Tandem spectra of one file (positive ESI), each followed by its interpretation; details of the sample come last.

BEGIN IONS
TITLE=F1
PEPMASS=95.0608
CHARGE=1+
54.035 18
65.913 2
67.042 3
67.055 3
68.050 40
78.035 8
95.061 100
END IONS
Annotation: Ion formula C5H7N2+; adduct and structure open. Class: Organonitrogen compounds. tR 1043 s.
Annotated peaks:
95.061 precursor
78.035 C5H4N+
68.050 C4H6N+
54.035 C3H4N+

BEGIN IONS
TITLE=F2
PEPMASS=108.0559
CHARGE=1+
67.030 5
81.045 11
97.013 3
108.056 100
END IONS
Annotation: Ion formula C5H6N3+; adduct and structure open. tR 1031 s.
Annotated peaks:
108.056 precursor
81.045 C4H5N2+
67.030 C3H3N2+

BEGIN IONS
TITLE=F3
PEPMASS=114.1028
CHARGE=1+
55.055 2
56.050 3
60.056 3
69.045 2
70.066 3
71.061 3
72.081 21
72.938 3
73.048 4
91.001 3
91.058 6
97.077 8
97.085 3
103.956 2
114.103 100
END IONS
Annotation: Ion formula C5H12N3+; adduct and structure open. tR 1026 s.
Annotated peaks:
114.103 precursor
97.077 C5H9N2+
72.081 C4H10N+
71.061 C3H7N2+
70.066 C4H8N+
69.045 C3H5N2+
56.050 C3H6N+
55.055 C4H7+

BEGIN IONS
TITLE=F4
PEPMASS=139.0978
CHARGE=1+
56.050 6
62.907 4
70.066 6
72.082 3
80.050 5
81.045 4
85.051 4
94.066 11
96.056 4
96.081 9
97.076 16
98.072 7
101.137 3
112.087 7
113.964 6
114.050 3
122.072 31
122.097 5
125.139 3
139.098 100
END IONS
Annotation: Ion formula C6H11N4+; adduct and structure open. tR 1054 s.
Annotated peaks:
139.098 precursor
122.072 C6H8N3+
112.087 C5H10N3+
98.072 C4H8N3+
97.076 C5H9N2+
96.056 C4H6N3+
81.045 C4H5N2+
80.050 C5H6N+
72.082 C4H10N+
70.066 C4H8N+
56.050 C3H6N+

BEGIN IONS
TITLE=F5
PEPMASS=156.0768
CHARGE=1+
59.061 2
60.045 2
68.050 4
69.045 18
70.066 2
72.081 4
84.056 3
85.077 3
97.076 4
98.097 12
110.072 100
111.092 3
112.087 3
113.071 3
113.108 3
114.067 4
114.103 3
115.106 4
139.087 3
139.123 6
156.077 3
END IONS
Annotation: C6H10N3O2+; most likely C6H9N3O2 as [M+H]+. No structure assigned. tR 1036 s.
Annotated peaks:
156.077 precursor
114.067 C4H8N3O+
110.072 C5H8N3+
97.076 C5H9N2+
69.045 C3H5N2+
Possible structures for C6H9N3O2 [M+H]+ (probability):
29% histidine, NC(Cc1c[nH]cn1)C(=O)O
8% 2-(1H-imidazol-5-ylamino)propanoic acid, CC(Nc1cnc[nH]1)C(=O)O
63% other

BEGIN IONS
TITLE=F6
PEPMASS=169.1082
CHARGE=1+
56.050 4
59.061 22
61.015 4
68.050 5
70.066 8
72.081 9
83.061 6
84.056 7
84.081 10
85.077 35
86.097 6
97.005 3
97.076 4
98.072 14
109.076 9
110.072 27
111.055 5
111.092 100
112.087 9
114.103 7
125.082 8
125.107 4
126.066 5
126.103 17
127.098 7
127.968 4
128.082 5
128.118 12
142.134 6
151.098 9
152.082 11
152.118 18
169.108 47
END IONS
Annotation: Ion formula C7H13N4O+; adduct and structure open. tR 1037 s.
Annotated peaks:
169.108 precursor
152.082 C7H10N3O+
151.098 C7H11N4+
128.082 C5H10N3O+
127.098 C5H11N4+
126.103 C6H12N3+
126.066 C5H8N3O+
125.082 C5H9N4+
114.103 C5H12N3+
112.087 C5H10N3+
111.092 C6H11N2+
111.055 C5H7N2O+
110.072 C5H8N3+
109.076 C6H9N2+
98.072 C4H8N3+
97.076 C5H9N2+
86.097 C5H12N+
85.077 C4H9N2+
84.081 C5H10N+
84.056 C3H6N3+
83.061 C4H7N2+
72.081 C4H10N+
70.066 C4H8N+
68.050 C4H6N+
59.061 C2H7N2+

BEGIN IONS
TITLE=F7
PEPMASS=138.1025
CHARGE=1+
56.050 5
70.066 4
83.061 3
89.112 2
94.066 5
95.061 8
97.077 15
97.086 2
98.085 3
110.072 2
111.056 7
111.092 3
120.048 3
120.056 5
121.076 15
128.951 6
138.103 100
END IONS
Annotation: Ion formula C7H12N3+; adduct and structure open. tR 1029 s.
Annotated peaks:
138.103 precursor
121.076 C7H9N2+
111.092 C6H11N2+
110.072 C5H8N3+
97.077 C5H9N2+
95.061 C5H7N2+
94.066 C6H8N+
83.061 C4H7N2+
70.066 C4H8N+
56.050 C3H6N+

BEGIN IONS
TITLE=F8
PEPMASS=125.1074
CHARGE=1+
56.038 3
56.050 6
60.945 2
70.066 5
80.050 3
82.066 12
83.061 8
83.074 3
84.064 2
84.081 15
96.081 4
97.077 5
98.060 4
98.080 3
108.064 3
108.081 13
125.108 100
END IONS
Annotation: Ion formula C7H13N2+; adduct and structure open. tR 1043 s.
Annotated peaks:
125.108 precursor
108.081 C7H10N+
97.077 C5H9N2+
96.081 C6H10N+
84.081 C5H10N+
83.061 C4H7N2+
82.066 C5H8N+
80.050 C5H6N+
70.066 C4H8N+
56.050 C3H6N+

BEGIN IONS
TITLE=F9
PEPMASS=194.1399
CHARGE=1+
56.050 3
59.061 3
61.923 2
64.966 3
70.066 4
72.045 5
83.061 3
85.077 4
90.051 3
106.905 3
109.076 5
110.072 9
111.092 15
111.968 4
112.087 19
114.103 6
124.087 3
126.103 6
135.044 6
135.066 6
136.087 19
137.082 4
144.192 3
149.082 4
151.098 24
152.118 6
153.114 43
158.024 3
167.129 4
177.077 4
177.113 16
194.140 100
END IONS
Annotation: Ion formula C9H16N5+; adduct and structure open. tR 1038 s.
Annotated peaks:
194.140 precursor
167.129 C8H15N4+
153.114 C7H13N4+
152.118 C8H14N3+
151.098 C7H11N4+
137.082 C6H9N4+
136.087 C7H10N3+
135.066 C6H7N4+
126.103 C6H12N3+
124.087 C6H10N3+
114.103 C5H12N3+
112.087 C5H10N3+
111.092 C6H11N2+
110.072 C5H8N3+
109.076 C6H9N2+
85.077 C4H9N2+
83.061 C4H7N2+
70.066 C4H8N+
59.061 C2H7N2+
56.050 C3H6N+

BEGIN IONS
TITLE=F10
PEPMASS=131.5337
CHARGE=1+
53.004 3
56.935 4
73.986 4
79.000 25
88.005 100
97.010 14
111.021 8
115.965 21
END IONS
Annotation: Not annotated. tR 1053 s.

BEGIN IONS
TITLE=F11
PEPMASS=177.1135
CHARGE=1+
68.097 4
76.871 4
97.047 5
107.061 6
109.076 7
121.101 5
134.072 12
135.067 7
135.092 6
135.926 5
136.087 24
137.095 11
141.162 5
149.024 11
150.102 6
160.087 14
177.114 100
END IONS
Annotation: Ion formula C9H13N4+; adduct and structure open. tR 1032 s.
Annotated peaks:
177.114 precursor
160.087 C9H10N3+
150.102 C8H12N3+
137.095 C7H11N3+•
136.087 C7H10N3+
135.092 C8H11N2+
135.067 C6H7N4+
134.072 C7H8N3+
109.076 C6H9N2+
107.061 C6H7N2+

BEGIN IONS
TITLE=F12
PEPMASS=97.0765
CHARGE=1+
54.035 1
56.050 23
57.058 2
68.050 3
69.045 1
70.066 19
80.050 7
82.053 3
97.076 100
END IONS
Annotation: Ion formula C5H9N2+; adduct and structure open. tR 1043 s.
Annotated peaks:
97.076 precursor
80.050 C5H6N+
70.066 C4H8N+
68.050 C4H6N+
56.050 C3H6N+
54.035 C3H4N+

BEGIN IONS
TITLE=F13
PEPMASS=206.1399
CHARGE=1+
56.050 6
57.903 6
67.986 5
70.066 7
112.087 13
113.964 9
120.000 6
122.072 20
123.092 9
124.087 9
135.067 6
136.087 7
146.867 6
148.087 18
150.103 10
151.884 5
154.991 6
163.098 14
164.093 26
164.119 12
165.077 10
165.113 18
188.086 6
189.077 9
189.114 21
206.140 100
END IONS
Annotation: Ion formula C10H16N5+; adduct and structure open. tR 1043 s.
Annotated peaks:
206.140 precursor
189.114 C10H13N4+
165.113 C8H13N4+
164.119 C9H14N3+
164.093 C7H10N5+
163.098 C8H11N4+
150.103 C8H12N3+
148.087 C8H10N3+
136.087 C7H10N3+
135.067 C6H7N4+
124.087 C6H10N3+
123.092 C7H11N2+
122.072 C6H8N3+
112.087 C5H10N3+
70.066 C4H8N+
56.050 C3H6N+

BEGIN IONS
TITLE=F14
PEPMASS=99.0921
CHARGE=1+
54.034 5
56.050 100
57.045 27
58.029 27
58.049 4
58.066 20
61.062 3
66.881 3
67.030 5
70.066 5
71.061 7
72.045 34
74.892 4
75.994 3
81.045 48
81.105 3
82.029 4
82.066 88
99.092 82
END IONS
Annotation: Ion formula C5H11N2+; adduct and structure open. tR 1024 s.
Annotated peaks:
99.092 precursor
82.066 C5H8N+
71.061 C3H7N2+
70.066 C4H8N+
58.066 C3H8N+
57.045 C2H5N2+
56.050 C3H6N+
54.034 C3H4N+

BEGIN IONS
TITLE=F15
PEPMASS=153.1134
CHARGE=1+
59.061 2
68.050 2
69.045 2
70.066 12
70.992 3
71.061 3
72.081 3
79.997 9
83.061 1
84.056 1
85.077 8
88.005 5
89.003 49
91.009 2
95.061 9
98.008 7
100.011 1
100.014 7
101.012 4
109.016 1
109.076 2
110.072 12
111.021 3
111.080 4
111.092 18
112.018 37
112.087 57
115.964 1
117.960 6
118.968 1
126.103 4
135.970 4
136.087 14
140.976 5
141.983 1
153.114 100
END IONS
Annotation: Ion formula C7H13N4+; adduct and structure open. tR 1049 s.
Annotated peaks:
153.114 precursor
136.087 C7H10N3+
126.103 C6H12N3+
112.087 C5H10N3+
111.092 C6H11N2+
110.072 C5H8N3+
95.061 C5H7N2+
85.077 C4H9N2+
72.081 C4H10N+
71.061 C3H7N2+
70.066 C4H8N+

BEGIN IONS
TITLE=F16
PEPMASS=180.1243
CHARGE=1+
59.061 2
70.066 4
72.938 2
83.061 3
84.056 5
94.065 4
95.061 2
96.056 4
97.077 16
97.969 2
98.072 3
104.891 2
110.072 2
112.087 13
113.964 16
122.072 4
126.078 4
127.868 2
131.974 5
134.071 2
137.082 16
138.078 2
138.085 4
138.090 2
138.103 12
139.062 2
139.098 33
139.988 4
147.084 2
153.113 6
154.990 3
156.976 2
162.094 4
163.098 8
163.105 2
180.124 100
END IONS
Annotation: Ion formula C8H14N5+; adduct and structure open. tR 1052 s.
Annotated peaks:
180.124 precursor
163.098 C8H11N4+
153.113 C7H13N4+
139.098 C6H11N4+
138.103 C7H12N3+
138.078 C5H8N5+
137.082 C6H9N4+
134.071 C7H8N3+
122.072 C6H8N3+
112.087 C5H10N3+
110.072 C5H8N3+
98.072 C4H8N3+
97.077 C5H9N2+
96.056 C4H6N3+
95.061 C5H7N2+
94.065 C6H8N+
84.056 C3H6N3+
83.061 C4H7N2+
70.066 C4H8N+
59.061 C2H7N2+

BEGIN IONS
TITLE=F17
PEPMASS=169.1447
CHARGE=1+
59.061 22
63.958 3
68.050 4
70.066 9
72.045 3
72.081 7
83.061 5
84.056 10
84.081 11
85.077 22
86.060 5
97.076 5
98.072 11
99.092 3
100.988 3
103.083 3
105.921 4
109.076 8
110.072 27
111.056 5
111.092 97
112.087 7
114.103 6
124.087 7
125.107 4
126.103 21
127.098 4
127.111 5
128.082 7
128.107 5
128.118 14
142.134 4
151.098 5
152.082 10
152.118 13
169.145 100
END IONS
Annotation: Ion formula C8H17N4+; adduct and structure open. tR 1035 s.
Annotated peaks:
169.145 precursor
152.118 C8H14N3+
142.134 C7H16N3+
128.118 C6H14N3+
127.098 C5H11N4+
126.103 C6H12N3+
125.107 C7H13N2+
124.087 C6H10N3+
114.103 C5H12N3+
112.087 C5H10N3+
111.092 C6H11N2+
110.072 C5H8N3+
109.076 C6H9N2+
98.072 C4H8N3+
97.076 C5H9N2+
85.077 C4H9N2+
84.081 C5H10N+
84.056 C3H6N3+
83.061 C4H7N2+
72.081 C4H10N+
70.066 C4H8N+
59.061 C2H7N2+

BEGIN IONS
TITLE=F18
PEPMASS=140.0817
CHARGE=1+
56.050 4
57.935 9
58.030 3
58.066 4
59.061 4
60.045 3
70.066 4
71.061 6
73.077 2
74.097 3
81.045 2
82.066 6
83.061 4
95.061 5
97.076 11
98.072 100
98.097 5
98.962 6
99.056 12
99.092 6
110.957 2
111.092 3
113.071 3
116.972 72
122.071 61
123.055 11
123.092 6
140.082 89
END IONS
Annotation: C6H10N3O+; most likely C6H9N3O as [M+H]+. No structure assigned. Class: Organonitrogen compounds. tR 1054 s.
Annotated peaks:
140.082 precursor
123.055 C6H7N2O+
122.071 C6H8N3+
99.056 C4H7N2O+
98.072 C4H8N3+
97.076 C5H9N2+
95.061 C5H7N2+
83.061 C4H7N2+
82.066 C5H8N+
71.061 C3H7N2+
59.061 C2H7N2+
58.066 C3H8N+

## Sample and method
Organism or sample type: Gossypium
Acquired on: Q Exactive
Preparation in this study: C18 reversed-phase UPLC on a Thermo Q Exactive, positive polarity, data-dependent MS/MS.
Material: cotton leaves
Method: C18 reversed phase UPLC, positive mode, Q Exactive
Study: Massive Cotton pos gutcontent faeces
Accession: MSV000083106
